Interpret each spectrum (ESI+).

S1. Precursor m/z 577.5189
major (>25%): 577.5194 [C37H69O4+ precursor]
minor (<25%): 55.0546 [C4H7+] 57.0703 [C4H9+] 67.0546 [C5H7+] 69.0701 [C5H9+] 71.0857 [C5H11+] 79.0544 81.0700 [C6H9+] 83.0856 [C6H11+] 85.1013 [C6H13+] 93.0699 [C7H9+] 95.0856 [C7H11+] 97.1013 [C7H13+] 99.0804 107.0857 [C8H11+] 109.1014 [C8H13+] 111.0806 111.1168 [C8H15+] 121.1013 [C9H13+] 123.1170 [C9H15+] 125.1326 [C9H17+] 135.1169 [C10H15+] 137.1327 [C10H17+] 139.1122 [C9H15O+] 149.1330 [C11H17+] 151.1487 [C11H19+] 153.1277 163.1486 165.1644 [C12H21+] 177.1645 219.2117 [C16H27+] 237.2210 [C16H29O+] 239.2370 [C16H31O+] 247.2427 [C18H31+] 265.2527 [C18H33O+] 267.2689 [C18H35O+]
Call: Composition C37H69O4+; not identified further. Class: Glycerolipids. Confidence 1.00.

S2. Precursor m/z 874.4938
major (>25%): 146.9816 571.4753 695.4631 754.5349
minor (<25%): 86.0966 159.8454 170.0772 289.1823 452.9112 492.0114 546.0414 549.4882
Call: Unassigned.

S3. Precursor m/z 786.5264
major (>25%): 184.0733 313.2742 [C19H37O3+] 601.5207 [C39H69O4+ (C3H8NO6P lost)]
minor (<25%): 71.0858 [C5H11+] 107.8672 109.1011 [C8H13+] 341.3041 [C21H41O3+]
Call: Fragments are those of a phosphatidylserine. Mass fits PS 36:3, C42H76NO10P, as [M+H]+. Only the total of carbons and double bonds is known.

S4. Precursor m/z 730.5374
major (>25%): 184.0735 [C5H15NO4P+]
minor (<25%): 86.0966 185.0770 730.5344 [C40H77NO8P+ precursor]
Call: Composition C40H77NO8P+; not identified further. Class: Glycerophospholipids. Confidence 0.99.

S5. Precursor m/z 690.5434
major (>25%): 184.0734 [C5H15NO4P+]
minor (<25%): 690.5336
Call: Lipid: PC O-30:1 (C38H76NO7P, [M+H]+).

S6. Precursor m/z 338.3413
major (>25%): 97.1013 [C7H13+] 303.3050 [C22H39+ (H2O + NH3 lost)] 321.3156 [C22H41O+ (NH3 lost)] 338.3419 [C22H44NO+ precursor]
minor (<25%): 57.0702 [C4H9+] 67.0542 [C5H7+] 69.0700 [C5H9+] 71.0857 [C5H11+] 81.0700 [C6H9+] 83.0854 [C6H11+] 85.1013 [C6H13+] 86.0603 [C4H8NO+] 93.0697 [C7H9+] 95.0856 [C7H11+] 100.0756 [C5H10NO+] 109.1012 [C8H13+] 111.0805 [C7H11O+] 111.1167 [C8H15+] 114.0916 [C6H12NO+] 121.1012 [C9H13+] 123.1171 [C9H15+] 125.0961 [C8H13O+] 125.1332 [C9H17+] 128.1065 [C7H14NO+] 135.1169 [C10H15+] 137.1322 [C10H17+] 139.1120 [C9H15O+ (C13H29N lost)] 142.1226 [C8H16NO+ (C14H28 lost)] 149.1328 [C11H17+ (C11H27NO lost)] 153.1279 177.1640 [C13H21+ (C9H23NO lost)] 198.1850 [C12H24NO+ (C10H20 lost)] 219.2101 226.2172 [C14H28NO+ (C8H16 lost)] 240.2321 [C15H30NO+ (C7H14 lost)] 254.2481 [C16H32NO+ (C6H12 lost)]
Call: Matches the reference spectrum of FA 22:1 amide: C22H43NO, ion [M+H]+. Belongs to fatty acid amide. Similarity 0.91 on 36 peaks.

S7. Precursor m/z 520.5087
major (>25%): 502.4991 [C34H64NO+ (H2O lost)] 520.5095 [C34H66NO2+ precursor]
minor (<25%): 67.0547 69.0699 81.0703 82.0631 83.0855 93.0702 95.0857 97.1016 109.1021 121.1012 [C9H13+] 256.2641 264.2694 [C18H34N+] 280.2645 [C18H34NO+] 361.2047 373.3648
Call: Composition C34H66NO2+; not identified further. Confidence 0.97.

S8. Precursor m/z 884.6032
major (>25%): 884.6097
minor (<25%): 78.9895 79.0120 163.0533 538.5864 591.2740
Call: Unassigned.

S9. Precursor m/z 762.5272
major (>25%): 184.0736 577.5197 [C37H69O4+ (C3H8NO6P lost)]
minor (<25%): 56.0535 76.0293 83.0857 [C6H11+] 88.0314 115.0738 179.0356 211.8715 265.2541 [C18H33O+] 317.2643 377.0098 552.0020
Call: [M+H]+ of PS 34:1, C40H76NO10P (rule-based lipid annotation). Only the total of carbons and double bonds is known.

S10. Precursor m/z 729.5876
major (>25%): 184.0735 [C5H15NO4P+]
minor (<25%): 86.0964 [C5H12N+] 146.9819 546.4598 670.4473
Call: Lipid SM 36:2;O2 (C41H81N2O6P, [M+H]+); chains and positions are not fixed. Confidence 0.97.

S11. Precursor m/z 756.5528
major (>25%): 184.0736 [C5H15NO4P+]
minor (<25%): 86.0965 756.5547 [C42H79NO8P+ precursor]
Call: Ion C42H79NO8P+, likely [M+H]+ of C42H78NO8P; structure open. Class: Glycerophospholipids. Confidence 0.95.

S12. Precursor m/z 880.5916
major (>25%): 603.5342 [C39H71O4+]
minor (<25%): 137.9905 276.1076 [C11H18NO7+] 286.9930 334.2933 390.3781
Call: PI 36:2, C45H83O13P, [M+NH4]+; phosphatidylinositol by its class-specific fragments.

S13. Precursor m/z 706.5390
major (>25%): 184.0735 [C5H15NO4P+]
minor (<25%): 706.5388 [C38H77NO8P+ precursor]
Call: Lipid PC 30:0 (C38H76NO8P, [M+H]+); chains and positions are not fixed. Confidence 0.93.

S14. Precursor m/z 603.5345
major (>25%): 603.5354 [C39H71O4+ precursor]
minor (<25%): 55.0548 [C4H7+] 57.0340 [C3H5O+] 57.0703 [C4H9+] 69.0701 [C5H9+] 71.0857 [C5H11+] 79.0546 [C6H7+] 81.0700 [C6H9+] 83.0857 [C6H11+] 85.1013 [C6H13+] 93.0703 [C7H9+] 95.0857 [C7H11+] 97.0651 97.1014 [C7H13+] 107.0863 [C8H11+] 109.1014 [C8H13+] 111.1171 [C8H15+] 113.0964 [C7H13O+] 121.1012 [C9H13+] 123.1170 [C9H15+] 125.1330 135.1169 [C10H15+] 137.1332 [C10H17+] 139.1122 [C9H15O+] 149.1330 [C11H17+] 151.1483 [C11H19+] 153.1285 [C10H17O+] 163.1479 [C12H19+] 165.1641 [C12H21+] 213.9420 239.2370 [C16H31O+] 247.2418 [C18H31+] 265.2534 [C18H33O+] 281.2166 291.2708 397.2891
Call: Composition C39H71O4+; not identified further. Class: Glycerolipids. Confidence 1.00.

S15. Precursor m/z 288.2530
major (>25%): 88.0758 [C4H10NO+] 106.0863 [C4H12NO2+ (C12H22O lost)] 288.2536 [C16H34NO3+ precursor]
minor (<25%): 70.0654 [C4H8N+] 227.2006 [C14H27O2+ (C2H7NO lost)]
Call: [M+H]+ of Lauryl diethanolamide (C16H33NO3); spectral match. CCCCCCCCCCCC(=O)N(CCO)CCO Chain isomers are possible. Compound class: Lipids and lipid-like molecules / Fatty Acyls. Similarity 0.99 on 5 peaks.

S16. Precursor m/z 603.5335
major (>25%): 95.0856 [C7H11+] 603.5357 [C39H71O4+ precursor]
minor (<25%): 55.0546 [C4H7+] 57.0703 [C4H9+] 67.0546 [C5H7+] 69.0702 [C5H9+] 71.9175 81.0700 [C6H9+] 83.0855 [C6H11+] 97.0644 [C6H9O+] 97.1010 [C7H13+] 109.1013 [C8H13+] 111.1169 [C8H15+] 121.1016 [C9H13+] 123.1168 [C9H15+] 135.1171 [C10H15+] 136.1292 149.1333 [C11H17+] 163.1497 165.1645 [C12H21+] 234.7358 247.2430 [C18H31+] 265.2520 [C18H33O+] 442.0193 512.3370
Call: Composition C39H71O4+; not identified further. Class: Glycerolipids. Confidence 1.00.

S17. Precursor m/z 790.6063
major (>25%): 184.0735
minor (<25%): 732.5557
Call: No annotation.

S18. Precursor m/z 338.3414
major (>25%): 97.1013 [C7H13+] 303.3051 [C22H39+ (H2O + NH3 lost)] 321.3153 [C22H41O+ (NH3 lost)] 338.3419 [C22H44NO+ precursor]
minor (<25%): 55.0546 [C4H7+] 57.0702 [C4H9+] 67.0543 [C5H7+] 69.0702 [C5H9+] 71.0858 [C5H11+] 81.0701 [C6H9+] 83.0856 [C6H11+] 85.1013 [C6H13+] 95.0856 [C7H11+] 97.0652 [C6H9O+] 100.0760 [C5H10NO+] 109.1015 [C8H13+] 111.0801 [C7H11O+] 111.1170 [C8H15+] 114.0914 [C6H12NO+] 121.1011 [C9H13+] 123.1169 [C9H15+] 125.0964 [C8H13O+] 125.1329 [C9H17+] 128.1070 [C7H14NO+] 135.1167 [C10H15+] 137.1320 [C10H17+] 139.1123 [C9H15O+ (C13H29N lost)] 142.1229 [C8H16NO+ (C14H28 lost)] 149.1325 [C11H17+ (C11H27NO lost)] 156.1387 [C9H18NO+ (C13H26 lost)] 163.1481 [C12H19+ (C10H25NO lost)] 170.1542 [C10H20NO+ (C12H24 lost)] 184.1701 [C11H22NO+ (C11H22 lost)] 191.1794 205.1951 212.2004 [C13H26NO+ (C9H18 lost)]
Call: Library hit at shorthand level: FA 22:1 amide | C22H43NO | [M+H]+. (fatty acid amide).

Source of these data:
Species: Homo sapiens
Acquired on: Thermo Q Exactive Orbitrap
Study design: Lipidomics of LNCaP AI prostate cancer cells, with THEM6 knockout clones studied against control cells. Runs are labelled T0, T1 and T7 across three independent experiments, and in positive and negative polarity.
Method: positive polarity, reversed-phase C18
Material: LNCaP AI cells
Strain: LNCaP AI
Extract: butanol-methanol (1:1)
Sample: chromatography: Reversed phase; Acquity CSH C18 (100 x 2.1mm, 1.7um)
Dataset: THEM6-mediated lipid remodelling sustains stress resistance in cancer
